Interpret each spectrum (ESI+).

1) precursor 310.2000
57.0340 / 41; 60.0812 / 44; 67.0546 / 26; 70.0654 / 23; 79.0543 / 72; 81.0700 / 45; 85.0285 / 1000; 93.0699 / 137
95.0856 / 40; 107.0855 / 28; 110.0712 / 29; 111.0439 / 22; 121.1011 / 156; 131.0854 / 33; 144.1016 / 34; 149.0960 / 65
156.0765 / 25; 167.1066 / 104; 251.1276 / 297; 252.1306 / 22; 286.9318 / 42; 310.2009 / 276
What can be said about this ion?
[M+H]+ of CAR 10:3, C17H27NO4 (rule-based lipid annotation). Retention time: 4.2 min.
Fragment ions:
- m/z 57.0340 C3H5O+
- m/z 60.0812 C3H10N+
- m/z 79.0543 C6H7+
- m/z 81.0700 C6H9+
- m/z 85.0285 C4H5O2+
- m/z 93.0699 C7H9+
- m/z 121.1011 C9H13+
- m/z 149.0960 C10H13O+
- m/z 167.1066 C10H15O2+
- m/z 251.1276 C14H19O4+ (loss of C3H9N)
- m/z 310.2009 C17H28NO4+ (precursor)

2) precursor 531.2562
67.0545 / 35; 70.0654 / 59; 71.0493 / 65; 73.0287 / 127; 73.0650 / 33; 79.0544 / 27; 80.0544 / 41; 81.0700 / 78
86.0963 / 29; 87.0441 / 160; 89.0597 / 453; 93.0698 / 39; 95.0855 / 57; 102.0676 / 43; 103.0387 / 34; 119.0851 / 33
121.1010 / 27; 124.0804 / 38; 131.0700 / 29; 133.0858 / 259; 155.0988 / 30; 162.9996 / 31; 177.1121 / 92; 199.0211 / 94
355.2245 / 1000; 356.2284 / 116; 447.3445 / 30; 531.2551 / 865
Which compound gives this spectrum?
Likely formula C27H40O9 ([M+Na]+, ion C27H40NaO9+). Retention time: 4.1 min.
Fragment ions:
- m/z 71.0493 C4H7O+
- m/z 73.0287 C3H5O2+
- m/z 81.0700 C6H9+
- m/z 87.0441 C4H7O2+
- m/z 89.0597 C4H9O2+
- m/z 95.0855 C7H11+
- m/z 177.1121 C8H17O4+
- m/z 199.0211 C6H8NaO6+
- m/z 355.2245 C21H32NaO3+
- m/z 531.2551 C27H40NaO9+ (precursor)
Structure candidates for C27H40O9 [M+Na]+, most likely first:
- CC12CCC(O)CC1=CCC1C2CCC2(C)C(C(=O)COC3OC(C(=O)O)C(O)C(O)C3O)CCC12: 39%
- CC(=O)C1(O)CCC2C3CCC4CC(OC5OC(C(=O)O)C(O)C(O)C5O)=CCC4(C)C3CCC21C: 4%
- not listed: 57%

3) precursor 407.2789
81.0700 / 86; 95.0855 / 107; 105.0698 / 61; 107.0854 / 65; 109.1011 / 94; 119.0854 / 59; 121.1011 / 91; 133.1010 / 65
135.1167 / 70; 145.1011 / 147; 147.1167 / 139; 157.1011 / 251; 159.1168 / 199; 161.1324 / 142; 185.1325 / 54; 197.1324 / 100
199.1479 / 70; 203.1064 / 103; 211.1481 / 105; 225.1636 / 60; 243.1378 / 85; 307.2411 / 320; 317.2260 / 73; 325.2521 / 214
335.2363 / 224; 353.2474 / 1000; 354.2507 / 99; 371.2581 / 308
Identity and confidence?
[M+H]+ of 3-alpha-7-beta-12-keto (C24H38O5); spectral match. CC(CCC(=O)O)C1CCC2C3C(O)CC4CC(O)CCC4(C)C3CC(=O)C12C. Class: Lipids and lipid-like molecules / Steroids and steroid derivatives. Retention time: 4.0 min.
Fragment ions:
- m/z 81.0700 C6H9+
- m/z 95.0855 C7H11+
- m/z 105.0698 C8H9+
- m/z 107.0854 C8H11+
- m/z 109.1011 C8H13+
- m/z 119.0854 C9H11+
- m/z 121.1011 C9H13+
- m/z 135.1167 C10H15+
- m/z 145.1011 C11H13+
- m/z 147.1167 C11H15+
- m/z 157.1011 C12H13+
- m/z 159.1168 C12H15+
- m/z 161.1324 C12H17+
- m/z 185.1325 C14H17+
- m/z 197.1324 C15H17+
- m/z 199.1479 C15H19+
- m/z 211.1481 C16H19+
- m/z 307.2411 C23H31+
- m/z 317.2260 C24H29+ (loss of H10O5)
- m/z 325.2521 C23H33O+ (loss of CH6O4)
- m/z 335.2363 C24H31O+ (loss of H8O4)
- m/z 353.2474 C24H33O2+ (loss of 3 H2O)
- m/z 371.2581 C24H35O3+ (loss of 2 H2O)

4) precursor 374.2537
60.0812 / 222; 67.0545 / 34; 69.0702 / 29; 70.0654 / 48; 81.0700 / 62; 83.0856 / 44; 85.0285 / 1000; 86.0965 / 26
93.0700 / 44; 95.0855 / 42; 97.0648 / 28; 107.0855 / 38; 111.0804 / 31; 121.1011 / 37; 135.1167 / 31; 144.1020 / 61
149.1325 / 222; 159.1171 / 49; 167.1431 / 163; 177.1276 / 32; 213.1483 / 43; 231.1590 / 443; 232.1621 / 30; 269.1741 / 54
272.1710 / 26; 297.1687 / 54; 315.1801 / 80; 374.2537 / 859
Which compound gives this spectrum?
CAR 12:1;O2, C19H35NO6, [M+H]+; acylcarnitine by its class-specific fragments. Retention time: 4.0 min.
Fragment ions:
- m/z 60.0812 C3H10N+
- m/z 70.0654 C4H8N+
- m/z 81.0700 C6H9+
- m/z 83.0856 C6H11+
- m/z 85.0285 C4H5O2+
- m/z 93.0700 C7H9+
- m/z 95.0855 C7H11+
- m/z 144.1020 C7H14NO2+
- m/z 149.1325 C11H17+
- m/z 159.1171 C12H15+
- m/z 167.1431 C11H19O+
- m/z 213.1483 C12H21O3+
- m/z 231.1590 C12H23O4+
- m/z 269.1741 C15H25O4+
- m/z 297.1687 C16H25O5+ (loss of C3H11NO)
- m/z 315.1801 C16H27O6+ (loss of C3H9N)
- m/z 374.2537 C19H36NO6+ (precursor)

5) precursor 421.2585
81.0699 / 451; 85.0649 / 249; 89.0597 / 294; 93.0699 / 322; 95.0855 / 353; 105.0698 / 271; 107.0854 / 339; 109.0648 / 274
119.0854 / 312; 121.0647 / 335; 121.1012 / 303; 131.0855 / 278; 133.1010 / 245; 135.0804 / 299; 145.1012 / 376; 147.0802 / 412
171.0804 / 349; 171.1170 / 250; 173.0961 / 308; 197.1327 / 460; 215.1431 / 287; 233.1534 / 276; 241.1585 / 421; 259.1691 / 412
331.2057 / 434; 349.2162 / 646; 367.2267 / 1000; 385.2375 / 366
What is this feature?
Likely formula C24H36O6 ([M+H]+, ion C24H37O6+). Retention time: 4.0 min.
Fragment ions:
- m/z 81.0699 C6H9+
- m/z 85.0649 C5H9O+
- m/z 93.0699 C7H9+
- m/z 95.0855 C7H11+
- m/z 105.0698 C8H9+
- m/z 107.0854 C8H11+
- m/z 109.0648 C7H9O+
- m/z 119.0854 C9H11+
- m/z 121.0647 C8H9O+
- m/z 121.1012 C9H13+
- m/z 131.0855 C10H11+
- m/z 135.0804 C9H11O+
- m/z 145.1012 C11H13+
- m/z 147.0802 C10H11O+
- m/z 171.0804 C12H11O+
- m/z 171.1170 C13H15+
- m/z 173.0961 C12H13O+
- m/z 197.1327 C15H17+
- m/z 215.1431 C15H19O+
- m/z 233.1534 C15H21O2+
- m/z 241.1585 C17H21O+
- m/z 259.1691 C17H23O2+
- m/z 331.2057 C24H27O+ (loss of H10O5)
- m/z 349.2162 C24H29O2+ (loss of H8O4)
- m/z 367.2267 C24H31O3+ (loss of 3 H2O)
- m/z 385.2375 C24H33O4+ (loss of 2 H2O)

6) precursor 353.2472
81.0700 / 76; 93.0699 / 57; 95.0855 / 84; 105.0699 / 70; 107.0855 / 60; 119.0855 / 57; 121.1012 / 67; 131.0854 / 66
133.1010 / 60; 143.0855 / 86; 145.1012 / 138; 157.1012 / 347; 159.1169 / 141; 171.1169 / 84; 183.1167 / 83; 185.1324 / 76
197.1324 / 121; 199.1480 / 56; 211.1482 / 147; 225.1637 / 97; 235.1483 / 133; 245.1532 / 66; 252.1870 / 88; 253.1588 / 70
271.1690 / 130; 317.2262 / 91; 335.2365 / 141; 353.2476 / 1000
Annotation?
The ion is C24H33O2+. Likely class: Steroids and steroid derivatives. Possibly formed in the source. Retention time: 4.0 min.
Fragment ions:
- m/z 81.0700 C6H9+
- m/z 93.0699 C7H9+
- m/z 95.0855 C7H11+
- m/z 105.0699 C8H9+
- m/z 107.0855 C8H11+
- m/z 119.0855 C9H11+
- m/z 121.1012 C9H13+
- m/z 131.0854 C10H11+
- m/z 143.0855 C11H11+
- m/z 145.1012 C11H13+
- m/z 157.1012 C12H13+
- m/z 159.1169 C12H15+
- m/z 171.1169 C13H15+
- m/z 183.1167 C14H15+
- m/z 185.1324 C14H17+
- m/z 197.1324 C15H17+
- m/z 199.1480 C15H19+
- m/z 211.1482 C16H19+
- m/z 225.1637 C17H21+
- m/z 235.1483 C18H19+
- m/z 245.1532 C16H21O2+
- m/z 252.1870 C19H24+•
- m/z 253.1588 C18H21O+
- m/z 271.1690 C18H23O2+ (loss of C6H10)
- m/z 317.2262 C24H29+ (loss of 2 H2O)
- m/z 335.2365 C24H31O+ (loss of H2O)
- m/z 353.2476 C24H33O2+ (precursor)

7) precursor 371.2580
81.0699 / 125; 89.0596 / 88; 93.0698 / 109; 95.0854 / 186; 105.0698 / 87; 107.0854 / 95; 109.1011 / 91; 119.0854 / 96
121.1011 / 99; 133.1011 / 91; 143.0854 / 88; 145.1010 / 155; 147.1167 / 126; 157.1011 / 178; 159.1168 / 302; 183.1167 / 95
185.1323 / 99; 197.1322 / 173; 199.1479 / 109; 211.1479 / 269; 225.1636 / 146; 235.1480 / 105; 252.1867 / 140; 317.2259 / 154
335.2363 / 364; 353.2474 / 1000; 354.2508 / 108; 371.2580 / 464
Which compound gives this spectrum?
The ion is C24H35O3+. Likely class: Steroids and steroid derivatives. Retention time: 4.2 min.
Fragment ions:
- m/z 81.0699 C6H9+
- m/z 93.0698 C7H9+
- m/z 95.0854 C7H11+
- m/z 105.0698 C8H9+
- m/z 107.0854 C8H11+
- m/z 109.1011 C8H13+
- m/z 119.0854 C9H11+
- m/z 121.1011 C9H13+
- m/z 143.0854 C11H11+
- m/z 145.1010 C11H13+
- m/z 147.1167 C11H15+
- m/z 157.1011 C12H13+
- m/z 159.1168 C12H15+
- m/z 183.1167 C14H15+
- m/z 185.1323 C14H17+
- m/z 197.1322 C15H17+
- m/z 199.1479 C15H19+
- m/z 211.1479 C16H19+
- m/z 225.1636 C17H21+
- m/z 252.1867 C19H24+•
- m/z 317.2259 C24H29+ (loss of 3 H2O)
- m/z 335.2363 C24H31O+ (loss of 2 H2O)
- m/z 353.2474 C24H33O2+ (loss of H2O)
- m/z 371.2580 C24H35O3+ (precursor)

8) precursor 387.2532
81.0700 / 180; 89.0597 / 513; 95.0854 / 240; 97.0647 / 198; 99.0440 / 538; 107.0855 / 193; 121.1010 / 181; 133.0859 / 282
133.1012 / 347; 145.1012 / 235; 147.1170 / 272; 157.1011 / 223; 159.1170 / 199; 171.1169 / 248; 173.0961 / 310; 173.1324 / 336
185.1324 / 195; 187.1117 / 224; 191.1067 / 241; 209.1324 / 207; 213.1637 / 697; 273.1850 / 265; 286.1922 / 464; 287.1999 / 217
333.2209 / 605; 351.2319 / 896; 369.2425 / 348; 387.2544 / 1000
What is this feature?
The ion is C24H35O4+. Likely class: Steroids and steroid derivatives. Retention time: 4.1 min.
Fragment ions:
- m/z 81.0700 C6H9+
- m/z 95.0854 C7H11+
- m/z 97.0647 C6H9O+
- m/z 99.0440 C5H7O2+
- m/z 107.0855 C8H11+
- m/z 121.1010 C9H13+
- m/z 145.1012 C11H13+
- m/z 147.1170 C11H15+
- m/z 157.1011 C12H13+
- m/z 159.1170 C12H15+
- m/z 171.1169 C13H15+
- m/z 173.0961 C12H13O+
- m/z 173.1324 C13H17+
- m/z 185.1324 C14H17+
- m/z 187.1117 C13H15O+
- m/z 191.1067 C12H15O2+
- m/z 209.1324 C16H17+
- m/z 213.1637 C16H21+
- m/z 273.1850 C18H25O2+
- m/z 286.1922 C19H26O2+•
- m/z 287.1999 C19H27O2+
- m/z 333.2209 C24H29O+ (loss of 3 H2O)
- m/z 351.2319 C24H31O2+ (loss of 2 H2O)
- m/z 369.2425 C24H33O3+ (loss of H2O)
- m/z 387.2544 C24H35O4+ (precursor)

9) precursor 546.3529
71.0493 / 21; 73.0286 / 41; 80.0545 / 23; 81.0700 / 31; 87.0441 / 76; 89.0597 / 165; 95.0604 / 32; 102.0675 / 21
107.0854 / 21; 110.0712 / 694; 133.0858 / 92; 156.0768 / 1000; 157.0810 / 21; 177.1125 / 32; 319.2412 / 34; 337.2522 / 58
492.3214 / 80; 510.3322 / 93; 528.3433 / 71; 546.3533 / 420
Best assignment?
Likely formula C30H47N3O6 ([M+H]+, ion C30H48N3O6+). Likely class: Steroids and steroid derivatives. Retention time: 4.2 min.
Fragment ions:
- m/z 73.0286 C3H5O2+
- m/z 87.0441 C4H7O2+
- m/z 110.0712 C5H8N3+
- m/z 156.0768 C6H10N3O2+
- m/z 337.2522 C24H33O+
- m/z 492.3214 C30H42N3O3+ (loss of 3 H2O)
- m/z 510.3322 C30H44N3O4+ (loss of 2 H2O)
- m/z 528.3433 C30H46N3O5+ (loss of H2O)
- m/z 546.3533 C30H48N3O6+ (precursor)
Structure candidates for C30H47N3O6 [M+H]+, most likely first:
- His-CA, CC(CCC(=O)NC(Cc1cnc[nH]1)C(=O)O)C1CCC2C3C(O)CC4CC(O)CCC4(C)C3CC(O)C12C: 14%
- His-bMCA, CC(CCC(=O)NC(Cc1cnc[nH]1)C(=O)O)C1CCC2C3C(O)C(O)C4CC(O)CCC4(C)C3CCC12C (in silico): 8%
- not listed: 78%

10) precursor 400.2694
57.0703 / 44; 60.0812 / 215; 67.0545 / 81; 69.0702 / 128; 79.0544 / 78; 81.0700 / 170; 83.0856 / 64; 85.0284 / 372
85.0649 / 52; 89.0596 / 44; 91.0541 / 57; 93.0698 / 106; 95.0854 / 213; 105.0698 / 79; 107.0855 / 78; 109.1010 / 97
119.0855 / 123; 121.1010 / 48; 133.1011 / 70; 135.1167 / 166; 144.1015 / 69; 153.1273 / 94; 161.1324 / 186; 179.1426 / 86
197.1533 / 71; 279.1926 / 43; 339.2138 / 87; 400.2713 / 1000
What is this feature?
Level 3: CAR 14:2;O2 | C21H37NO6 | [M+H]+. Retention time: 4.3 min.
Fragment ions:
- m/z 57.0703 C4H9+
- m/z 60.0812 C3H10N+
- m/z 67.0545 C5H7+
- m/z 69.0702 C5H9+
- m/z 79.0544 C6H7+
- m/z 81.0700 C6H9+
- m/z 83.0856 C6H11+
- m/z 85.0284 C4H5O2+
- m/z 85.0649 C5H9O+
- m/z 91.0541 C7H7+
- m/z 93.0698 C7H9+
- m/z 95.0854 C7H11+
- m/z 105.0698 C8H9+
- m/z 107.0855 C8H11+
- m/z 109.1010 C8H13+
- m/z 119.0855 C9H11+
- m/z 121.1010 C9H13+
- m/z 135.1167 C10H15+
- m/z 144.1015 C7H14NO2+
- m/z 153.1273 C10H17O+
- m/z 161.1324 C12H17+
- m/z 179.1426 C12H19O+
- m/z 197.1533 C12H21O2+
- m/z 400.2713 C21H38NO6+ (precursor)

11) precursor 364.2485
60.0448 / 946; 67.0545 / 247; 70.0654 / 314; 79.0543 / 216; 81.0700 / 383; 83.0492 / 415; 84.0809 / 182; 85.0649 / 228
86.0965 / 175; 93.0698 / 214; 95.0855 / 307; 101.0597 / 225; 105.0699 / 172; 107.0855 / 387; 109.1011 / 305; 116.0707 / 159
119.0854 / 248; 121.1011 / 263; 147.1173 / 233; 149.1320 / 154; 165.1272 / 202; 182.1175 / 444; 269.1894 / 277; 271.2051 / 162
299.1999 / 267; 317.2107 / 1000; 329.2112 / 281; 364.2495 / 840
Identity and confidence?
The ion is C21H34NO4+. Retention time: 3.8 min.
Fragment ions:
- m/z 60.0448 C2H6NO+
- m/z 67.0545 C5H7+
- m/z 70.0654 C4H8N+
- m/z 79.0543 C6H7+
- m/z 81.0700 C6H9+
- m/z 83.0492 C5H7O+
- m/z 84.0809 C5H10N+
- m/z 85.0649 C5H9O+
- m/z 86.0965 C5H12N+
- m/z 93.0698 C7H9+
- m/z 95.0855 C7H11+
- m/z 101.0597 C5H9O2+
- m/z 105.0699 C8H9+
- m/z 107.0855 C8H11+
- m/z 109.1011 C8H13+
- m/z 116.0707 C5H10NO2+
- m/z 119.0854 C9H11+
- m/z 121.1011 C9H13+
- m/z 147.1173 C11H15+
- m/z 149.1320 C11H17+
- m/z 165.1272 C11H17O+
- m/z 182.1175 C10H16NO2+
- m/z 269.1894 C19H25O+ (loss of C2H9NO3)
- m/z 271.2051 C19H27O+ (loss of C2H7NO3)
- m/z 299.1999 C20H27O2+ (loss of CH7NO2)
- m/z 317.2107 C20H29O3+ (loss of CH5NO)
- m/z 329.2112 C21H29O3+ (loss of H2O + NH3)
- m/z 364.2495 C21H34NO4+ (precursor)

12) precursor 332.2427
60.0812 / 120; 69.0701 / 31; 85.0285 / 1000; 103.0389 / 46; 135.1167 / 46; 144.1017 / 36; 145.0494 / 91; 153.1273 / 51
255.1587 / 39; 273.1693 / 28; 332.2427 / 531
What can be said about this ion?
CAR 10:0;O, C17H33NO5, [M+H]+; acylcarnitine by its class-specific fragments. Retention time: 4.1 min.
Fragment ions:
- m/z 60.0812 C3H10N+
- m/z 85.0285 C4H5O2+
- m/z 103.0389 C4H7O3+
- m/z 135.1167 C10H15+
- m/z 145.0494 C6H9O4+
- m/z 153.1273 C10H17O+
- m/z 332.2427 C17H34NO5+ (precursor)

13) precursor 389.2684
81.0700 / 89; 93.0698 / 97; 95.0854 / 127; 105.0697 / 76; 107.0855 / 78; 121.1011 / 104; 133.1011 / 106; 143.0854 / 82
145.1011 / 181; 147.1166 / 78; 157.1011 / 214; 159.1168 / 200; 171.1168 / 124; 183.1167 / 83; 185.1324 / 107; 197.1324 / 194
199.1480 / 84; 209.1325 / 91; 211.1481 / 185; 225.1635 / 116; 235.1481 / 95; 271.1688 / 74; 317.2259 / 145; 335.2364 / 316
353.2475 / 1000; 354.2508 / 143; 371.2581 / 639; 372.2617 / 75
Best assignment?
[M+H-2H2O]+, C24H40O6, CC(CCC(=O)O)C1CCC2C3C(O)C(O)C4CC(O)CCC4(C)C3CC(O)C12C, 3alpha,6beta,7beta,12alpha-Tetrahydroxy-5beta-cholan-24-oic Acid [level 2] The isomer 1beta-Hydroxycholic acid (CC(CCC(=O)O)C1CCC2C3C(O)CC4CC(O)CC(O)C4(C)C3CC(O)C12C) fits about as well. Retention time: 3.9 min.
Fragment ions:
- m/z 95.0854 C7H11+
- m/z 105.0697 C8H9+
- m/z 107.0855 C8H11+
- m/z 143.0854 C11H11+
- m/z 145.1011 C11H13+
- m/z 147.1166 C11H15+
- m/z 157.1011 C12H13+
- m/z 159.1168 C12H15+
- m/z 171.1168 C13H15+
- m/z 183.1167 C14H15+
- m/z 185.1324 C14H17+
- m/z 197.1324 C15H17+
- m/z 199.1480 C15H19+
- m/z 209.1325 C16H17+
- m/z 211.1481 C16H19+
- m/z 225.1635 C17H21+
- m/z 271.1688 C18H23O2+
- m/z 317.2259 C24H29+ (loss of H8O4)
- m/z 335.2364 C24H31O+ (loss of 3 H2O)
- m/z 353.2475 C24H33O2+ (loss of 2 H2O)
- m/z 371.2581 C24H35O3+ (loss of H2O)

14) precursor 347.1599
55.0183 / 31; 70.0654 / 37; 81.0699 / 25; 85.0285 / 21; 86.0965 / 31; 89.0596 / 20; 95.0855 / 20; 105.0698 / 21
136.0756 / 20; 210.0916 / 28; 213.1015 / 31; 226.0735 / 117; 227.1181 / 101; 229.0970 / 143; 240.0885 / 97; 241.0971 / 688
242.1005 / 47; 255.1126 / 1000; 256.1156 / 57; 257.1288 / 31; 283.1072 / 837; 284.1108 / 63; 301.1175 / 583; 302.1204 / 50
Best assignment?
Likely formula C18H22N2O5 ([M+H]+, ion C18H23N2O5+). Retention time: 3.9 min.
Fragment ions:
- m/z 226.0735 C13H10N2O2+•
- m/z 227.1181 C14H15N2O+
- m/z 229.0970 C13H13N2O2+
- m/z 241.0971 C14H13N2O2+
- m/z 255.1126 C15H15N2O2+ (loss of C3H8O3)
- m/z 283.1072 C16H15N2O3+ (loss of C2H8O2)
- m/z 301.1175 C16H17N2O4+ (loss of C2H6O)

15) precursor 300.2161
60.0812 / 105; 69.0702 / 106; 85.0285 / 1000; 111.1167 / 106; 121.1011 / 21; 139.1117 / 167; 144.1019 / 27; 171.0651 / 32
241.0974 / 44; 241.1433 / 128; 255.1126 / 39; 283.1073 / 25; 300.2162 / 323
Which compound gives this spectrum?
Fragments are those of a acylcarnitine. Mass fits CAR 9:1, C16H29NO4, as [M+H]+. Retention time: 3.9 min.
Fragment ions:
- m/z 60.0812 C3H10N+
- m/z 69.0702 C5H9+
- m/z 85.0285 C4H5O2+
- m/z 111.1167 C8H15+
- m/z 139.1117 C9H15O+
- m/z 241.1433 C13H21O4+ (loss of C3H9N)
- m/z 300.2162 C16H30NO4+ (precursor)

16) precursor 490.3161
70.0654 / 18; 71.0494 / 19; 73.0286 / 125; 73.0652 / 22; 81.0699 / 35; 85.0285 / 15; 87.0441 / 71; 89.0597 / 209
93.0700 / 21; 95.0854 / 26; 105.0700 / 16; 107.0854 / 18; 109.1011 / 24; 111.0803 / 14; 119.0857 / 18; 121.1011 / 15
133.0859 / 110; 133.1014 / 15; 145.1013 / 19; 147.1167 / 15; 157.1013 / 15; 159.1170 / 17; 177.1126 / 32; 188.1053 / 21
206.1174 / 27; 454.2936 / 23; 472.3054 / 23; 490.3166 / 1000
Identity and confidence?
The ion is C28H44NO6+. Retention time: 4.1 min.
Fragment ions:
- m/z 70.0654 C4H8N+
- m/z 71.0494 C4H7O+
- m/z 73.0286 C3H5O2+
- m/z 73.0652 C4H9O+
- m/z 81.0699 C6H9+
- m/z 85.0285 C4H5O2+
- m/z 87.0441 C4H7O2+
- m/z 93.0700 C7H9+
- m/z 95.0854 C7H11+
- m/z 105.0700 C8H9+
- m/z 107.0854 C8H11+
- m/z 109.1011 C8H13+
- m/z 111.0803 C7H11O+
- m/z 119.0857 C9H11+
- m/z 121.1011 C9H13+
- m/z 145.1013 C11H13+
- m/z 147.1167 C11H15+
- m/z 157.1013 C12H13+
- m/z 159.1170 C12H15+
- m/z 206.1174 C12H16NO2+
- m/z 454.2936 C28H40NO4+ (loss of 2 H2O)
- m/z 472.3054 C28H42NO5+ (loss of H2O)
- m/z 490.3166 C28H44NO6+ (precursor)

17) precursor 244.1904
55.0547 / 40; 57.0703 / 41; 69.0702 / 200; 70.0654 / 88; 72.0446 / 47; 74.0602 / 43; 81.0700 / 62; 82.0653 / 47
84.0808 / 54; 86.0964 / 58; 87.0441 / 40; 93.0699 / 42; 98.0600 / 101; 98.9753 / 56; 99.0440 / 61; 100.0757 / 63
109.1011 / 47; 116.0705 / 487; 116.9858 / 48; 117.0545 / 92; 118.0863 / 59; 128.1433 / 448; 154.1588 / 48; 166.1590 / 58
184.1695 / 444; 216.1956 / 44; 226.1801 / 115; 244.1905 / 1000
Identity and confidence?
The ion is C13H26NO3+. Retention time: 4.1 min.
Fragment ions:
- m/z 55.0547 C4H7+
- m/z 57.0703 C4H9+
- m/z 69.0702 C5H9+
- m/z 70.0654 C4H8N+
- m/z 72.0446 C3H6NO+
- m/z 74.0602 C3H8NO+
- m/z 81.0700 C6H9+
- m/z 82.0653 C5H8N+
- m/z 84.0808 C5H10N+
- m/z 86.0964 C5H12N+
- m/z 87.0441 C4H7O2+
- m/z 93.0699 C7H9+
- m/z 98.0600 C5H8NO+
- m/z 99.0440 C5H7O2+
- m/z 100.0757 C5H10NO+
- m/z 109.1011 C8H13+
- m/z 116.0705 C5H10NO2+
- m/z 117.0545 C5H9O3+
- m/z 118.0863 C5H12NO2+
- m/z 128.1433 C8H18N+
- m/z 154.1588 C10H20N+ (loss of C3H6O3)
- m/z 166.1590 C11H20N+ (loss of C2H6O3)
- m/z 184.1695 C11H22NO+ (loss of C2H4O2)
- m/z 216.1956 C12H26NO2+ (loss of CO)
- m/z 226.1801 C13H24NO2+ (loss of H2O)
- m/z 244.1905 C13H26NO3+ (precursor)

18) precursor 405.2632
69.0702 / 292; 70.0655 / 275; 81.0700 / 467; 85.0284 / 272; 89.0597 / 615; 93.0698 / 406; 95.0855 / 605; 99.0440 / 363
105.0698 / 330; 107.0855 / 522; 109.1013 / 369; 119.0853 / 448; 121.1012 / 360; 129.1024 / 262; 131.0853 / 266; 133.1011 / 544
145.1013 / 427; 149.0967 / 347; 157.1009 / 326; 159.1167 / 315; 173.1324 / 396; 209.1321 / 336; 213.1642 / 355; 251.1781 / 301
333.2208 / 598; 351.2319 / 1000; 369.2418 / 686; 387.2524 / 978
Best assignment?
Level 4: C24H37O5+. Retention time: 4.1 min.
Fragment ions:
- m/z 69.0702 C5H9+
- m/z 81.0700 C6H9+
- m/z 85.0284 C4H5O2+
- m/z 93.0698 C7H9+
- m/z 95.0855 C7H11+
- m/z 99.0440 C5H7O2+
- m/z 105.0698 C8H9+
- m/z 107.0855 C8H11+
- m/z 109.1013 C8H13+
- m/z 119.0853 C9H11+
- m/z 121.1012 C9H13+
- m/z 131.0853 C10H11+
- m/z 145.1013 C11H13+
- m/z 149.0967 C10H13O+
- m/z 157.1009 C12H13+
- m/z 159.1167 C12H15+
- m/z 173.1324 C13H17+
- m/z 209.1321 C16H17+
- m/z 213.1642 C16H21+
- m/z 333.2208 C24H29O+ (loss of H8O4)
- m/z 351.2319 C24H31O2+ (loss of 3 H2O)
- m/z 369.2418 C24H33O3+ (loss of 2 H2O)
- m/z 387.2524 C24H35O4+ (loss of H2O)

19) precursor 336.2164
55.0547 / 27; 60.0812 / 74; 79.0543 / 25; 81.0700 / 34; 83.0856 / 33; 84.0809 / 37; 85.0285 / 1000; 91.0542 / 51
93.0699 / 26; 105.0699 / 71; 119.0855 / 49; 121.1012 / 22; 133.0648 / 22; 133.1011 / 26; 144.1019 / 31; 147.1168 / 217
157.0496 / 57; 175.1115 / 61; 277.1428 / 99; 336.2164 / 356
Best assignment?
The ion is C19H30NO4+. Likely class: Fatty Acyls. Retention time: 4.2 min.
Fragment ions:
- m/z 60.0812 C3H10N+
- m/z 85.0285 C4H5O2+
- m/z 91.0542 C7H7+
- m/z 105.0699 C8H9+
- m/z 119.0855 C9H11+
- m/z 147.1168 C11H15+
- m/z 157.0496 C7H9O4+
- m/z 175.1115 C12H15O+
- m/z 277.1428 C16H21O4+ (loss of C3H9N)
- m/z 336.2164 C19H30NO4+ (precursor)

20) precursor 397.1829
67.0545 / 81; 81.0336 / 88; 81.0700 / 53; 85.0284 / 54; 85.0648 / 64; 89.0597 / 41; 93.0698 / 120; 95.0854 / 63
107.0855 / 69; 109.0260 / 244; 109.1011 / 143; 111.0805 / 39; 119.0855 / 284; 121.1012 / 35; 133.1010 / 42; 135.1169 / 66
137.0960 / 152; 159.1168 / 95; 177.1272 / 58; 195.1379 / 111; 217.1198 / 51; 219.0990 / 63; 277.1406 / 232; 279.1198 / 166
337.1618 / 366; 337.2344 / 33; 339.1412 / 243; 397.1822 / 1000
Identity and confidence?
Likely formula C18H30O8 ([M+Na]+, ion C18H30NaO8+). Retention time: 4.1 min.
Fragment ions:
- m/z 67.0545 C5H7+
- m/z 81.0336 C5H5O+
- m/z 81.0700 C6H9+
- m/z 85.0284 C4H5O2+
- m/z 85.0648 C5H9O+
- m/z 89.0597 C4H9O2+
- m/z 93.0698 C7H9+
- m/z 95.0854 C7H11+
- m/z 107.0855 C8H11+
- m/z 109.0260 C4H6NaO2+
- m/z 109.1011 C8H13+
- m/z 111.0805 C7H11O+
- m/z 119.0855 C9H11+
- m/z 121.1012 C9H13+
- m/z 135.1169 C10H15+
- m/z 137.0960 C9H13O+
- m/z 159.1168 C12H15+
- m/z 177.1272 C12H17O+
- m/z 195.1379 C12H19O2+
- m/z 217.1198 C12H18NaO2+
- m/z 219.0990 C11H16NaO3+
- m/z 277.1406 C14H22NaO4+
- m/z 279.1198 C13H20NaO5+
- m/z 337.1618 C16H26NaO6+ (loss of C2H4O2)
- m/z 339.1412 C15H24NaO7+ (loss of C3H6O)
- m/z 397.1822 C18H30NaO8+ (precursor)

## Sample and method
Organism or sample type: Homo sapiens
MS platform: Q Exactive
Study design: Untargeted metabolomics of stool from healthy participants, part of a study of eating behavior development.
Extract: ethanol-water (9:1)
Material: stool
Clinical group: healthy
Method: C18 RP-UHPLC, Q Exactive, positive mode
Dataset: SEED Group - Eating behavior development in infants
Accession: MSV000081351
